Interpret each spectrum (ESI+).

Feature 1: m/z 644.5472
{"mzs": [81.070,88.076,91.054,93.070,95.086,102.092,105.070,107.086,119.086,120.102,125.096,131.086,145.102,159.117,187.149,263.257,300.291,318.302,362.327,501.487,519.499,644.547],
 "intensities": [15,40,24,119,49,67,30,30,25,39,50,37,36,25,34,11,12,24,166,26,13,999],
 "ion": ["C6H9+","C4H10NO+","C7H7+","C7H9+","C7H11+","C5H12NO+","C8H9+","C8H11+","C9H11+","C5H14NO2+","C8H13O+","C10H11+","C11H13+","C12H15+","C14H19+","","C18H38NO2+","","C20H44NO4+","C31H65O4+","","C37H74NO7+ precursor"]}
Identity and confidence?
Tentative composition C37H74NO7+. Confidence 0.76. Retention time: 10.1 min.

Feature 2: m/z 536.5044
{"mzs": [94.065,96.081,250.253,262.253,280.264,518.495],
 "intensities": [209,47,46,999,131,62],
 "ion": ["C6H8N+","C6H10N+","C17H32N+","C18H32N+","C18H34NO+","C34H64NO2+ (H2O lost)"]}
What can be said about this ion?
C34H66NO3+; most likely C34H65NO3 as [M+H]+. No structure assigned. Confidence 0.99. Retention time: 10.2 min.

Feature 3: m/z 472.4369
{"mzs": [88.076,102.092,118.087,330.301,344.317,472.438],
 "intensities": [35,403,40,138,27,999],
 "ion": ["C4H10NO+","C5H12NO+","C5H12NO2+","C19H40NO3+","C20H42NO3+","C28H58NO4+ precursor"]}
Identity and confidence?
The ion is C28H58NO4+. Confidence 0.98. Retention time: 10.3 min.

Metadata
MS platform: Q Exactive
Sample: run type: blank
Title: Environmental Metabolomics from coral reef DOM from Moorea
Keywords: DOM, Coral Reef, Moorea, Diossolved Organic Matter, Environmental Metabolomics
